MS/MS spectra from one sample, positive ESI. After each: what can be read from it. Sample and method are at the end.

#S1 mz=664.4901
m/z 95.0844 intensiteit 186
m/z 98.1045 intensiteit 130
m/z 137.0580 intensiteit 103
m/z 225.2191 intensiteit 105
m/z 268.2667 intensiteit 110
m/z 299.2588 intensiteit 95 "C18H35O3+"
m/z 523.4737 intensiteit 999 "C33H63O4+ (C2H8NO4P lost)"
m/z 524.4749 intensiteit 469
m/z 525.4794 intensiteit 122
m/z 607.4008 intensiteit 95
ID: PE 30:0, C35H70NO8P, [M+H]+; phosphatidylethanolamine by its class-specific fragments. Retention time: 5.3 min.

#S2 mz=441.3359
m/z 121.1006 intensiteit 392 "C9H13+"
m/z 147.1179 intensiteit 538 "C11H15+"
m/z 159.1157 intensiteit 419
m/z 161.1341 intensiteit 471
m/z 175.1485 intensiteit 377 "C13H19+"
m/z 187.1487 intensiteit 451 "C14H19+"
m/z 189.1639 intensiteit 999 "C14H21+"
m/z 205.1572 intensiteit 421
m/z 395.3291 intensiteit 655 "C28H43O+ (CH2O2 lost)"
m/z 423.3294 intensiteit 414 "C29H43O2+ (H2O lost)"
ID: Tentative composition C29H45O3+. Retention time: 5.6 min.

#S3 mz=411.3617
m/z 95.0852 intensiteit 727 "C7H11+"
m/z 109.1013 intensiteit 999 "C8H13+"
m/z 121.1017 intensiteit 592 "C9H13+"
m/z 133.1010 intensiteit 703 "C10H13+"
m/z 135.1180 intensiteit 639 "C10H15+"
m/z 149.1336 intensiteit 613 "C11H17+"
m/z 161.1325 intensiteit 583 "C12H17+"
m/z 175.1492 intensiteit 633 "C13H19+"
m/z 191.1804 intensiteit 707 "C14H23+"
m/z 203.1792 intensiteit 856 "C15H23+"
ID: Composition C29H47O+; not identified further. Retention time: 5.7 min.

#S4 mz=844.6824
m/z 264.2690 intensiteit 375 "C18H34N+"
m/z 282.2781 intensiteit 883 "C18H36NO+"
m/z 283.2837 intensiteit 208
m/z 300.2870 intensiteit 370
m/z 646.6101 intensiteit 230 "C42H80NO3+ (C6H14O7 lost)"
m/z 664.6219 intensiteit 999 "C42H82NO4+ (C6H12O6 lost)"
m/z 665.6292 intensiteit 551 "C46H81O2+ (C2H13NO8 lost)"
m/z 666.6291 intensiteit 274
m/z 682.6324 intensiteit 300 "C42H84NO5+ (C6H10O5 lost)"
m/z 841.6539 intensiteit 244
ID: Likely formula C48H93NO10 ([M+H]+, ion C48H94NO10+). Retention time: 6.4 min.

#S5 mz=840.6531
m/z 146.9894 intensiteit 81 "C2H4NaO6+"
m/z 184.0744 intensiteit 117
m/z 238.2247 intensiteit 82
m/z 252.2747 intensiteit 105
m/z 282.2797 intensiteit 292 "C18H36NO+"
m/z 300.2919 intensiteit 290 "C18H38NO2+"
m/z 646.6151 intensiteit 97
m/z 664.6221 intensiteit 470 "C40H83NNaO4+ (C6H8O6 lost)"
m/z 682.6252 intensiteit 143
m/z 840.6519 intensiteit 999 "precursor"
ID: Lipid HexCer 40:0;O4 (C46H91NO10, [M+Na]+); chains and positions are not fixed. This ion alone may not settle the call. Retention time: 6.4 min.

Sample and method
Species: Mus musculus
Acquired on: impact
Genotype: ApoE knockout
Material: feces
Dataset: ApoE-Knockout Mice Hypoxia Antibiotics
